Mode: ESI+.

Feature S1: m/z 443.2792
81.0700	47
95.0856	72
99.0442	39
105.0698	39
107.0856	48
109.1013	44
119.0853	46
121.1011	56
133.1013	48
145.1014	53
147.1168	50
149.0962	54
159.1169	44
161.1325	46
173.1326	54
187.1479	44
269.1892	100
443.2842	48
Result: The ion is C27H39O5+. Eluted at 4.9 min.
Fragment ions: 81.0700 C6H9+; 95.0856 C7H11+; 99.0442 C5H7O2+; 105.0698 C8H9+; 107.0856 C8H11+; 109.1013 C8H13+; 119.0853 C9H11+; 121.1011 C9H13+; 133.1013 C10H13+; 145.1014 C11H13+; 147.1168 C11H15+; 149.0962 C10H13O+; 159.1169 C12H15+; 161.1325 C12H17+; 173.1326 C13H17+; 187.1479 C14H19+; 269.1892 C19H25O+; 443.2842 C27H39O5+ (precursor)

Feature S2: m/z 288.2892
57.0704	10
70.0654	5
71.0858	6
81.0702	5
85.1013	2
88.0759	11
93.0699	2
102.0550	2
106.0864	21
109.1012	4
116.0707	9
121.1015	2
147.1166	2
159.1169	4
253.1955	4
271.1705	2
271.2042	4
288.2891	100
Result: The ion is C17H38NO2+. Eluted at 5.1 min.
Fragment ions: 57.0704 C4H9+; 71.0858 C5H11+; 81.0702 C6H9+; 85.1013 C6H13+; 93.0699 C7H9+; 109.1012 C8H13+; 121.1015 C9H13+; 288.2891 C17H38NO2+ (precursor)

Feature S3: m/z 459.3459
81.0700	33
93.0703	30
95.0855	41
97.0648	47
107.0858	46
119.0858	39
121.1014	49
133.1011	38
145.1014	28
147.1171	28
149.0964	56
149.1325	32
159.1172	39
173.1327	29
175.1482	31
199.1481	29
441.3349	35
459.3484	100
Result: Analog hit: a known compound | CC(C(O)C=CC(C)(C)O)C1CCC2(C)C3C(=O)C=C4C(CCC(O)C4(C)C)C3(C)CCC12C | [M+H]+ | delta -14.0157 | -CH2. That gives C29H46O4 ([M+H]+). Reads as one CH2 fewer (demethylated form or lower homolog). The scaffold is a hypothesis. Eluted at 5.5 min.
Fragment ions: 81.0700 C6H9+; 93.0703 C7H9+; 95.0855 C7H11+; 97.0648 C6H9O+; 107.0858 C8H11+; 119.0858 C9H11+; 121.1014 C9H13+; 133.1011 C10H13+; 145.1014 C11H13+; 147.1171 C11H15+; 149.0964 C10H13O+; 149.1325 C11H17+; 159.1172 C12H15+; 173.1327 C13H17+; 175.1482 C13H19+; 199.1481 C15H19+; 459.3484 C29H47O4+ (precursor)

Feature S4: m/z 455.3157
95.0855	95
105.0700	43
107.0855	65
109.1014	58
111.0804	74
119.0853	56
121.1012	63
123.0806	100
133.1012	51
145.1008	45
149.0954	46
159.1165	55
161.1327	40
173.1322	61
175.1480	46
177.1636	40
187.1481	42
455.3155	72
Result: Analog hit: a known compound | COC(=O)C1(C)CCC2(C)CCC3(C)C(=C2C1)CC(=O)C1C2(C)CCC(=O)C(C)(C)C2CCC13C | [M+H]+ | delta -28.0313 | -C2H4. Likely C29H42O4, observed as [M+H]+. The formula is firmer than the structure. Eluted at 5.5 min.
Fragment ions: 95.0855 C7H11+; 105.0700 C8H9+; 107.0855 C8H11+; 109.1014 C8H13+; 119.0853 C9H11+; 121.1012 C9H13+; 123.0806 C8H11O+; 133.1012 C10H13+; 145.1008 C11H13+; 149.0954 C10H13O+; 159.1165 C12H15+; 161.1327 C12H17+; 173.1322 C13H17+; 175.1480 C13H19+; 187.1481 C14H19+; 455.3155 C29H43O4+ (precursor)

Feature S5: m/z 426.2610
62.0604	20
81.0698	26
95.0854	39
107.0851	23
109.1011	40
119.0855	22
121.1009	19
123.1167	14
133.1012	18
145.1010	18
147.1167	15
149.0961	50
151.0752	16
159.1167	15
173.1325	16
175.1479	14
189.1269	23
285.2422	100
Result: Fragments are those of a lysophosphatidylethanolamine. Mass fits LPE 14:0, C19H40NO7P, as [M+H]+. Eluted at 5.6 min.
Fragment ions: 62.0604 C2H8NO+; 81.0698 C6H9+; 95.0854 C7H11+; 107.0851 C8H11+; 109.1011 C8H13+; 119.0855 C9H11+; 121.1009 C9H13+; 123.1167 C9H15+; 133.1012 C10H13+; 145.1010 C11H13+; 147.1167 C11H15+; 149.0961 C10H13O+; 151.0752 C9H11O2+; 159.1167 C12H15+; 173.1325 C13H17+; 175.1479 C13H19+; 189.1269 C13H17O+; 285.2422 C17H33O3+

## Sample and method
Source: Mus musculus
MS platform: Q Exactive
Study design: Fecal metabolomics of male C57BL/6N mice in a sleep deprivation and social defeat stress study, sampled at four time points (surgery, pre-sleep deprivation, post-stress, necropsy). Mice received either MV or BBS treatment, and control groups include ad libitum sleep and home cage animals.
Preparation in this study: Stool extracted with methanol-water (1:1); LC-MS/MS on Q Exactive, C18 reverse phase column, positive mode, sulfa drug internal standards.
Sample: treatment: MV; sleep: sleep deprivation; method: C18 reverse phase, positive mode, Q Exactive; latitude and longitude as deposited: 42.06 N, 87.67 W; material: stool; time: pre sleep deprivation; extract: methanol-water (1:1); strain: C57BL/6N
Dataset: ONR Primary - Stool
